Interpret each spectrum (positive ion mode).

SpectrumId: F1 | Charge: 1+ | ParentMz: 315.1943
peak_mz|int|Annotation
81.0705|2.1|
91.0548|10.7|
92.0579|6.0|
133.1014|2.2|
145.0647|2.6|C10H9O+
147.0807|6.3|C10H11O+
147.1167|2.8|
149.0238|3.5|
150.0264|2.3|
171.0809|3.0|C12H11O+
187.1113|100.0|C13H15O+
188.1152|8.2|
199.1121|7.4|C14H15O+
213.1280|6.1|C15H17O+
227.1439|10.1|C16H19O+
253.1954|3.6|
255.2094|5.9|
269.1893|12.9|C19H25O+
315.1950|36.9|C20H27O3+ (precursor)
Result: Formula C20H26O3, ion [M+H]+. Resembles 1,4a-dimethyl-9-oxo-7-propan-2-yl-3,4,10,10a-tetrahydro-2H-phenanthrene-1-carboxylic acid (CC(C)c1ccc2c(c1)C(=O)CC1C(C)(C(=O)O)CCCC21C) but not peak for peak; possibly an isomer. RT 10.5 min.

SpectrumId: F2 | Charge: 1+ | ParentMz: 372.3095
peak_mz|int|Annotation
67.0548|67.1|
69.0704|25.4|
81.0703|100.0|C6H9+
83.0858|19.0|C6H11+
91.0546|16.1|C7H7+
93.0701|26.1|C7H9+
95.0858|92.3|C7H11+
97.1015|27.3|C7H13+
107.0858|24.0|C8H11+
109.1013|56.1|C8H13+
119.0858|15.5|C9H11+
121.1012|31.6|C9H13+
123.1170|37.3|C9H15+
133.1010|19.8|C10H13+
135.1167|22.8|C10H15+
147.1166|23.3|C11H15+
161.1322|31.9|C12H17+
163.1479|22.5|C12H19+
175.1483|24.3|C13H19+
245.2254|43.5|C18H29+
263.2360|50.7|C18H31O+
337.2724|24.8|C21H37O3+
Result: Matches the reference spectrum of MG 18:2: C21H38O4, ion [M+NH4]+. RT 10.6 min.

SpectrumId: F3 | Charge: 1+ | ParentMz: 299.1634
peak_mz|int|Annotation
69.0705|12.4|C5H9+
81.0704|14.5|C6H9+
83.0859|6.2|C6H11+
95.0858|8.6|C7H11+
97.1013|6.0|C7H13+
109.1013|4.9|C8H13+
145.1012|4.7|C11H13+
173.0596|16.7|C11H9O2+
175.0384|7.1|C10H7O3+
188.0464|9.1|
189.0544|14.4|C11H9O3+
197.0962|16.1|C14H13O+
199.0750|7.0|C13H11O2+
201.0541|14.4|C12H9O3+
211.1484|5.6|C16H19+
215.1064|25.7|C14H15O2+
225.0906|50.7|C15H13O2+
226.0940|5.0|
243.1012|100.0|C15H15O3+
244.1073|16.5|
253.1945|10.8|
299.1639|11.5|C19H23O3+ (precursor)
Result: The ion is C19H23O3+. RT 10.8 min.
Candidates for C19H22O3 [M+H]+, with the chance of each: Auroglaucin, CC=CC=CC=Cc1c(O)cc(CC=C(C)C)c(O)c1C=O (0.33) | CCCC=C1OC1=Cc1ccc(CC=C(C)C)c(O)c1C=O (0.04) | none of these (0.63)

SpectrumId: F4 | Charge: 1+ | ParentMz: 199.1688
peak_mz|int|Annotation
55.0548|7.2|C4H7+
59.9306|6.4|
69.0705|100.0|C5H9+
72.0449|6.8|
74.0969|62.6|
80.0245|5.5|
80.0631|6.4|
83.0861|6.8|C6H11+
89.0927|5.6|
100.0761|10.2|
111.1172|56.5|C8H15+
149.8998|6.0|
158.1535|12.3|
191.2339|5.9|
Result: C12H23O2+; most likely C12H22O2 as [M+H]+. No structure assigned. RT 10.8 min.

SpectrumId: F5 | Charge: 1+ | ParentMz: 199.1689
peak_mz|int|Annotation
55.0550|6.8|C4H7+
67.0547|5.4|C5H7+
69.0704|100.0|C5H9+
72.0450|4.3|
74.0969|74.4|
81.0706|4.9|C6H9+
81.9749|4.4|
83.0860|4.7|C6H11+
95.0861|5.7|C7H11+
100.0760|6.3|
111.1167|50.9|C8H15+
117.9593|8.7|
120.8513|5.0|
155.8096|4.2|
158.1545|7.5|
Result: C12H23O2+; most likely C12H22O2 as [M+H]+. No structure assigned. RT 10.6 min.

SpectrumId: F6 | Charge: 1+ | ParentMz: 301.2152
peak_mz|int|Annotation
69.0705|6.3|C5H9+
71.0497|10.4|C4H7O+
95.0859|5.6|C7H11+
109.1013|14.4|C8H13+
131.0856|15.3|C10H11+
133.1011|47.1|C10H13+
147.1167|8.1|C11H15+
159.1165|20.7|C12H15+
173.1324|54.7|C13H17+
175.0751|56.2|C11H11O2+
185.0589|5.6|
185.1322|8.8|C14H17+
187.0756|8.0|C12H11O2+
191.0697|7.3|
227.1062|15.6|
231.1376|100.0|C15H19O2+
232.1414|8.8|
243.1377|16.2|C16H19O2+
245.1169|49.0|
246.1211|5.2|
255.2100|14.8|C19H27+
301.2157|8.1|C20H29O2+ (precursor)
Result: The ion is C20H29O2+. RT 10.7 min.

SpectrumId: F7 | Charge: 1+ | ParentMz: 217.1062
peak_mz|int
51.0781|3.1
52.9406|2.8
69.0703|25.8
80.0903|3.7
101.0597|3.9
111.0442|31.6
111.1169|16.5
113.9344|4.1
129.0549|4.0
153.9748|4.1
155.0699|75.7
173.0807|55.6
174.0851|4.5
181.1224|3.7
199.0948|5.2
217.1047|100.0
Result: Not annotated. RT 10.5 min.

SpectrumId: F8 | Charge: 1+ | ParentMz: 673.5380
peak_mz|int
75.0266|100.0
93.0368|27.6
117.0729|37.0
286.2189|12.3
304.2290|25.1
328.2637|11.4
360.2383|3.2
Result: Not annotated. RT 11.1 min.

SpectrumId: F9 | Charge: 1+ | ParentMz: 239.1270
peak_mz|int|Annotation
53.9324|4.0|
59.0499|45.2|C3H7O+
64.0906|3.9|
80.0656|4.5|
81.0700|5.7|C6H9+
103.0758|8.4|C5H11O2+
105.0339|100.0|C7H5O+
136.8465|4.6|
160.9066|4.6|
163.0751|80.8|C10H11O2+
Result: C13H19O4+; most likely C13H18O4 as [M+H]+. No structure assigned. RT 10.6 min.
Candidates for C13H18O4 [M+H]+, with the chance of each: 2-[2-(2-methoxyethoxy)ethoxy]-1-phenylethanone, COCCOCCOCC(=O)c1ccccc1 (0.14) | 1-(2-hydroxypropoxy)propan-2-yl benzoate, CC(O)COCC(C)OC(=O)c1ccccc1 (0.09) | none of these (0.77)

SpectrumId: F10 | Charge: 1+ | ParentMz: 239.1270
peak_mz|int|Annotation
59.0497|33.9|C3H7O+
67.9025|4.5|
79.8951|5.9|
89.0598|6.5|C4H9O2+
103.0257|4.5|
103.0755|10.4|C5H11O2+
105.0336|100.0|C7H5O+
163.0746|77.9|C10H11O2+
212.8644|6.1|
Result: C13H19O4+; most likely C13H18O4 as [M+H]+. No structure assigned. RT 10.7 min.
Candidates for C13H18O4 [M+H]+, with the chance of each: 2-[2-(2-methoxyethoxy)ethoxy]-1-phenylethanone, COCCOCCOCC(=O)c1ccccc1 (0.14) | 1-(2-hydroxypropoxy)propan-2-yl benzoate, CC(O)COCC(C)OC(=O)c1ccccc1 (0.09) | none of these (0.77)

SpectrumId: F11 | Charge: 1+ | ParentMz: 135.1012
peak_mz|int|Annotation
59.0497|4.0|
73.0653|100.0|C4H9O+
89.0600|21.1|C4H9O2+
Result: The ion is C6H15O3+. Likely class: Organooxygen compounds. RT 10.7 min.

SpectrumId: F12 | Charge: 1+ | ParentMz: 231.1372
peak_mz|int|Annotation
69.0705|18.8|C5H9+
161.0594|11.9|C10H9O2+
175.0750|100.0|C11H11O2+
176.0787|5.8|
231.1377|51.2|C15H19O2+ (precursor)
Result: The ion is C15H19O2+. RT 10.8 min.

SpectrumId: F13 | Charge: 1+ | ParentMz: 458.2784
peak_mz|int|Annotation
69.0703|15.1|C5H9+
187.1116|5.3|C13H15O+
211.1469|21.8|C16H19+
237.1383|5.2|C16H17N2+
253.1946|42.2|C19H25+
254.0919|5.9|C14H12N3O2+
254.1980|6.7|
266.0919|68.3|C15H12N3O2+
267.0971|3.9|
278.0917|4.4|C16H12N3O2+
318.1234|11.2|C19H16N3O2+
321.1466|24.7|C19H19N3O2+•
322.1545|47.3|C19H20N3O2+
323.1587|4.8|
333.1455|30.6|C20H19N3O2+•
334.1531|100.0|C20H20N3O2+
335.1540|6.6|
346.1535|14.5|C21H20N3O2+
389.2083|13.2|C24H27N3O2+•
390.2166|6.1|C24H28N3O2+
402.2156|47.9|C25H28N3O2+
403.2211|4.2|
Result: C29H36N3O2+; most likely C29H35N3O2 as [M+H]+. No structure assigned. RT 10.8 min.
Candidates for C29H35N3O2 [M+H]+, with the chance of each: C=CC(C)(C)c1[nH]c2c(CC=C(C)C)cc(CC=C(C)C)cc2c1C=c1nc(O)c(=C)[nH]c1=O (0.09) | C=CC(C)(C)c1[nH]c2ccc(CC=C(C)C)c(CC=C(C)C)c2c1C=c1nc(O)c(=C)[nH]c1=O (0.03) | none of these (0.88)

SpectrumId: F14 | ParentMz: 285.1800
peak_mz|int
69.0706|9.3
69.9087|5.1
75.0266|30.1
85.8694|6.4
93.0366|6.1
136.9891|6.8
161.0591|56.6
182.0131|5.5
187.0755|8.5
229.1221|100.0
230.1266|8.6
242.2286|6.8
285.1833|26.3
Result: Unknown. RT 11.1 min.

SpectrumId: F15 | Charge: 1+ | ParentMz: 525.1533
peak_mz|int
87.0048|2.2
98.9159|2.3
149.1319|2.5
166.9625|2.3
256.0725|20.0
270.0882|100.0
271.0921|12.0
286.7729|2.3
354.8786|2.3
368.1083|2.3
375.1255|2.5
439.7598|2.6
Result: No confident match or formula. RT 11.1 min.

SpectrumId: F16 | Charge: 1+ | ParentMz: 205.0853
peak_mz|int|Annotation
57.0705|10.7|C4H9+
67.0549|3.4|
69.0705|2.9|
81.0702|5.5|C6H9+
83.0863|2.3|
87.0444|10.8|C4H7O2+
93.0703|5.1|C7H9+
95.0858|24.7|
97.1012|2.6|
107.0856|11.2|C8H11+
109.1014|24.6|
121.1012|16.2|C9H13+
123.1162|2.6|
135.1169|10.5|
149.0230|100.0|C8H5O3+
149.1322|16.0|
150.0259|3.8|
163.1483|2.2|
Result: The ion is C12H13O3+. Likely class: Benzene and substituted derivatives. RT 10.6 min.

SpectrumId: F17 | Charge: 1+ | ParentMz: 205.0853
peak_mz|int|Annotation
57.0705|10.4|C4H9+
81.0700|2.7|
87.0444|13.3|C4H7O2+
95.0859|2.9|
109.1013|3.6|
121.1013|4.1|C9H13+
149.0231|100.0|C8H5O3+
149.1326|2.9|
150.0270|3.7|
Result: The ion is C12H13O3+. RT 10.8 min.

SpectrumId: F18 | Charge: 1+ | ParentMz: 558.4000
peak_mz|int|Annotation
67.0549|7.0|C5H7+
69.0703|8.0|C5H9+
79.0547|8.2|C6H7+
81.0703|20.2|C6H9+
83.0859|6.5|C6H11+
93.0700|7.0|C7H9+
95.0857|35.7|C7H11+
97.1014|8.7|C7H13+
107.0856|7.2|C8H11+
109.1015|19.2|C8H13+
121.1012|24.7|C9H13+
125.0961|24.4|C8H13O+
135.1168|17.4|C10H15+
171.1012|38.4|C9H15O3+
183.1373|7.1|C11H19O2+
189.1126|10.3|C9H17O4+
227.1273|100.0|C12H19O4+
233.2258|24.0|C17H29+
245.1380|49.9|C12H21O5+
251.2363|7.8|C17H31O+
279.2332|14.7|C18H31O2+
353.2675|17.2|C21H37O4+
Result: C30H56NO8+; most likely C30H52O8 as [M+NH4]+. No structure assigned. RT 10.6 min.

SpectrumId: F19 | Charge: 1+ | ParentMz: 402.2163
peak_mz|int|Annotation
69.0704|2.8|
236.1306|3.5|
237.1384|19.5|C16H17N2+
266.0900|2.1|
292.1061|2.5|
305.1515|2.7|
305.2006|26.0|C21H25N2+
306.1582|3.0|
318.1222|69.6|C19H16N3O2+
318.1599|3.2|
319.1274|10.8|
332.1392|3.6|
333.1454|100.0|C20H19N3O2+•
334.1516|39.1|
335.1571|2.0|
346.1554|11.5|C21H20N3O2+
347.1568|2.0|
387.1924|7.4|
402.2177|36.2|C25H28N3O2+ (precursor)
Result: C25H28N3O2+; most likely C25H27N3O2 as [M+H]+. No structure assigned. RT 10.7 min.

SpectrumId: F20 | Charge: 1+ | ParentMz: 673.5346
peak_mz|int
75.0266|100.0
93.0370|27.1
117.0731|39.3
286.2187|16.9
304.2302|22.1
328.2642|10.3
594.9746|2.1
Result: Unassigned. RT 10.9 min.

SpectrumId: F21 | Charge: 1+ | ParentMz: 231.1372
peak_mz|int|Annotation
69.0704|25.4|C5H9+
80.0337|2.4|
129.0702|3.4|
161.0598|11.8|C10H9O2+
175.0748|100.0|C11H11O2+
176.0776|3.9|
190.9811|2.5|
231.1380|41.0|C15H19O2+ (precursor)
Result: The ion is C15H19O2+. RT 11.0 min.

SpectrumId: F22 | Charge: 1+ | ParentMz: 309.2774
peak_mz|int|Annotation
55.0549|23.9|C4H7+
67.0548|49.3|C5H7+
69.0704|53.1|C5H9+
81.0703|100.0|C6H9+
83.0860|40.3|C6H11+
91.0546|22.6|C7H7+
93.0702|32.1|C7H9+
95.0858|87.2|C7H11+
97.1012|41.0|C7H13+
105.0702|21.5|C8H9+
109.1012|53.0|C8H13+
119.0858|32.4|C9H11+
121.1011|35.4|C9H13+
123.1169|27.4|C9H15+
133.1007|45.9|C10H13+
135.1168|23.8|C10H15+
147.1165|43.0|C11H15+
149.1324|25.2|C11H17+
161.1322|43.1|C12H17+
175.1481|21.7|
245.2261|62.1|C18H29+
263.2368|25.5|C18H31O+
Result: C20H37O2+; most likely C20H36O2 as [M+H]+. No structure assigned. RT 11.2 min.

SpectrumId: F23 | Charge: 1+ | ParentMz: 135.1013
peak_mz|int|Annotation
59.0497|4.9|C3H7O+
73.0653|100.0|C4H9O+
89.0600|20.8|C4H9O2+
Result: The ion is C6H15O3+. Likely class: Organooxygen compounds. RT 10.6 min.

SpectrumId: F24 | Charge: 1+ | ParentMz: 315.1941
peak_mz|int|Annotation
67.0545|3.4|
69.0704|4.6|
81.0704|6.6|
91.0546|17.2|
92.0579|6.2|
95.0858|12.2|
97.1013|3.9|
109.1009|3.5|
123.1167|3.5|
133.1013|5.1|
147.0802|5.8|C10H11O+
149.0240|4.3|
150.0264|4.0|
187.1113|100.0|C13H15O+
188.1149|7.1|
199.1113|5.5|C14H15O+
227.1433|3.3|C16H19O+
241.9568|3.5|
251.1800|4.0|C19H23+
269.1889|15.4|C19H25O+
294.7318|3.4|
315.1940|49.6|C20H27O3+ (precursor)
Result: Tentative: 1,4a-dimethyl-9-oxo-7-propan-2-yl-3,4,10,10a-tetrahydro-2H-phenanthrene-1-carboxylic acid (C20H26O3, [M+H]+), CC1(C(=O)O)CCCC2(C)c3ccc(C(C)C)cc3C(=O)CC12, or a close isomer. RT 11.1 min.

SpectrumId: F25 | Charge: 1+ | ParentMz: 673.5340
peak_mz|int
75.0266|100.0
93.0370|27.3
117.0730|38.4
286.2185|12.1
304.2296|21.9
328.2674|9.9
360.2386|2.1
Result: No confident match or formula. RT 10.5 min.

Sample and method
Organisms in the study include: Bacteria, Fungi
Acquired on: Q Exactive Plus
Preparation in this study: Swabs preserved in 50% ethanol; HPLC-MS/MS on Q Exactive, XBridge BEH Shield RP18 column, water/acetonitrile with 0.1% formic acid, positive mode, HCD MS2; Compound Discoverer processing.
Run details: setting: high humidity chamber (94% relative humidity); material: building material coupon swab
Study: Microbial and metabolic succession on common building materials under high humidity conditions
